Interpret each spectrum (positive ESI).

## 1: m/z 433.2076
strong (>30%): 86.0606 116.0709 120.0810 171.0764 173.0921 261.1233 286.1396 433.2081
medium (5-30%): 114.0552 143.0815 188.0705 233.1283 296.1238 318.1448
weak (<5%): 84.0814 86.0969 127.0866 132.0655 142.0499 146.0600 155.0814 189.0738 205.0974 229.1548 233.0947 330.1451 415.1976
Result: Likely formula C21H28N4O6 ([M+H]+, ion C21H29N4O6+). (p = 1.00). Eluted at 1.7 min.
Peak formulas, by exact mass: 433.2081 = C21H29N4O6+ precursor; 415.1976 = C21H27N4O5+ (H2O lost); 318.1448 = C16H20N3O4+; 296.1238 = C13H18N3O5+; 286.1396 = C12H20N3O5+; 261.1233 = C14H17N2O3+; 233.1283 = C13H17N2O2+; 229.1548 = C11H21N2O3+; 188.0705 = C11H10NO2+; 173.0921 = C7H13N2O3+; 171.0764 = C7H11N2O3+; 143.0815 = C6H11N2O2+; 142.0499 = C6H8NO3+; 127.0866 = C6H11N2O+; 120.0810 = C8H10N+; 116.0709 = C5H10NO2+; 114.0552 = C5H8NO2+; 86.0606 = C4H8NO+
Ranked candidates for C21H28N4O6 [M+H]+: NC(Cc1ccccc1)C(=O)N1CC(O)CC1C(=O)NCC(=O)N1CCCC1C(=O)O (in silico), p=0.22; none of these, p=0.78

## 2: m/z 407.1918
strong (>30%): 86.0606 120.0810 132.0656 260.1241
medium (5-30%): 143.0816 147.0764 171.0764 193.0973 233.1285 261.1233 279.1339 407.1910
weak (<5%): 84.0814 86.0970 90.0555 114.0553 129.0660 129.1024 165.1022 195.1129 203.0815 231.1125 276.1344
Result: Likely formula C19H26N4O6 ([M+H]+, ion C19H27N4O6+). Likely class: Carboxylic acids and derivatives. (p = 0.96). Eluted at 1.7 min.
Peak formulas, by exact mass: 407.1910 = C19H27N4O6+ precursor; 279.1339 = C14H19N2O4+; 276.1344 = C14H18N3O3+; 261.1233 = C14H17N2O3+; 260.1241 = C10H18N3O5+; 233.1285 = C13H17N2O2+; 193.0973 = C10H13N2O2+; 171.0764 = C7H11N2O3+; 147.0764 = C5H11N2O3+; 143.0816 = C6H11N2O2+; 132.0656 = C5H10NO3+; 120.0810 = C8H10N+; 86.0606 = C4H8NO+
Ranked candidates for C19H26N4O6 [M+H]+: CC(NC(=O)CNC(=O)C1CC(O)CN1C(=O)C(N)Cc1ccccc1)C(=O)O (in silico), p=0.20; none of these, p=0.80

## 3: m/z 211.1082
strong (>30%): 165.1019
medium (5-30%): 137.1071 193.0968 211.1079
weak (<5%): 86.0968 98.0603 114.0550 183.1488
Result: The ion is C10H15N2O3+. Likely class: Carboxylic acids and derivatives. (p = 1.00). Eluted at 1.7 min.
Peak formulas, by exact mass: 211.1079 = C10H15N2O3+ precursor; 193.0968 = C10H13N2O2+ (H2O lost); 165.1019 = C9H13N2O+ (CH2O2 lost); 137.1071 = C8H13N2+ (C2H2O3 lost); 114.0550 = C5H8NO2+ (C5H7NO lost)
Ranked candidates for C10H14N2O3 [M+H]+: Pelopurin A, O=C1C2CCCN2C(=O)C2(O)CCCN12, p=0.17; Cyclic-Pro-hyp, O=C1C2CC(O)CN2C(=O)C2CCCN12, p=0.16; C=CCC1C(=O)N2CCCC2C(=O)N1O, p=0.10; none of these, p=0.57

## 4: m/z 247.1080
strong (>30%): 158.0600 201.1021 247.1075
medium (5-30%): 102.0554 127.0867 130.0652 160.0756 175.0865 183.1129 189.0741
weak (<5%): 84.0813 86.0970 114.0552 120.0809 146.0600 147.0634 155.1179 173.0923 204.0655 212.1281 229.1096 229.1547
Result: Likely formula C13H14N2O3 ([M+H]+, ion C13H15N2O3+). (p = 0.84). Eluted at 1.7 min.
Peak formulas, by exact mass: 247.1075 = C13H15N2O3+ precursor; 201.1021 = C12H13N2O+ (CH2O2 lost); 175.0865 = C10H11N2O+ (C3H4O2 lost); 160.0756 = C10H10NO+ (C3H5NO2 lost); 158.0600 = C10H8NO+ (C3H7NO2 lost); 130.0652 = C9H8N+; 127.0867 = C6H11N2O+; 120.0809 = C8H10N+; 102.0554 = C4H8NO2+

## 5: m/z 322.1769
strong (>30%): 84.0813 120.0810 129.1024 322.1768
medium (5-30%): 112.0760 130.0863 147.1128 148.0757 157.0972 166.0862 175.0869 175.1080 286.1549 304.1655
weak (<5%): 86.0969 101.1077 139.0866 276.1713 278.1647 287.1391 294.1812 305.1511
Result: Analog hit: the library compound | NCCCCC(NC(=O)Cc1ccccc1)C(=O)O | [M+H]+ | delta +57.0215 | +C2H3NO. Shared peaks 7, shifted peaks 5. Ion C16H24N3O4+, neutral C16H23N3O4. The formula is firmer than the structure. Eluted at 1.7 min.
Peak formulas, by exact mass: 322.1768 = C16H24N3O4+ precursor; 305.1511 = C16H21N2O4+ (NH3 lost); 304.1655 = C16H22N3O3+ (H2O lost); 286.1549 = C16H20N3O2+ (2 H2O lost); 175.0869 = C10H11N2O+; 148.0757 = C9H10NO+; 147.1128 = C6H15N2O2+; 130.0863 = C6H12NO2+; 129.1024 = C6H13N2O+; 112.0760 = C6H10NO+; 101.1077 = C5H13N2+; 84.0813 = C5H10N+

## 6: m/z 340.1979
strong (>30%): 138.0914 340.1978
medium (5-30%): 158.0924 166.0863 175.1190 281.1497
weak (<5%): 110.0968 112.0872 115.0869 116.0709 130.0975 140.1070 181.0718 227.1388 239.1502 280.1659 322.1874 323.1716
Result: Likely formula C15H25N5O4 ([M+H]+, ion C15H26N5O4+). (p = 0.94). Eluted at 1.7 min.
Peak formulas, by exact mass: 340.1978 = C15H26N5O4+ precursor; 322.1874 = C15H24N5O3+ (H2O lost); 281.1497 = C14H21N2O4+ (CH5N3 lost); 175.1190 = C6H15N4O2+; 166.0863 = C9H12NO2+; 158.0924 = C6H12N3O2+; 138.0914 = C8H12NO+; 116.0709 = C5H10NO2+; 112.0872 = C5H10N3+; 110.0968 = C7H12N+

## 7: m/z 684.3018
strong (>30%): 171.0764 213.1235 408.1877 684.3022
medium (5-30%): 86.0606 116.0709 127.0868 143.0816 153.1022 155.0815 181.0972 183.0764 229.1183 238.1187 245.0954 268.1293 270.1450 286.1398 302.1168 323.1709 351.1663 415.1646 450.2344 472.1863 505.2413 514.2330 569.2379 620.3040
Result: Likely formula C29H45N7O10S ([M+H]+, ion C29H46N7O10S+). (p = 0.93). Eluted at 1.7 min.
Peak formulas, by exact mass: 684.3022 = C29H46N7O10S+ precursor; 620.3040 = C28H42N7O9+ (CH4OS lost); 238.1187 = C11H16N3O3+; 229.1183 = C10H17N2O4+; 213.1235 = C10H17N2O3+; 183.0764 = C8H11N2O3+; 181.0972 = C9H13N2O2+; 171.0764 = C7H11N2O3+; 155.0815 = C7H11N2O2+; 153.1022 = C8H13N2O+; 143.0816 = C6H11N2O2+; 127.0868 = C6H11N2O+; 116.0709 = C5H10NO2+; 86.0606 = C4H8NO+

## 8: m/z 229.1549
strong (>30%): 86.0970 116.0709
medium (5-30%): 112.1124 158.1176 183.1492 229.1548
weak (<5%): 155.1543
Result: The ion is C11H21N2O3+. (p = 1.00). Eluted at 1.7 min.
Peak formulas, by exact mass: 229.1548 = C11H21N2O3+ precursor; 183.1492 = C10H19N2O+ (CH2O2 lost); 158.1176 = C8H16NO2+ (C3H5NO lost); 116.0709 = C5H10NO2+; 112.1124 = C7H14N+; 86.0970 = C5H12N+

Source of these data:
Organism: Alteromonas
Acquired on: Q Exactive
This injection: extract: PPL SPE, not acidified; genotype: wild type; medium: iron-supplemented medium
Data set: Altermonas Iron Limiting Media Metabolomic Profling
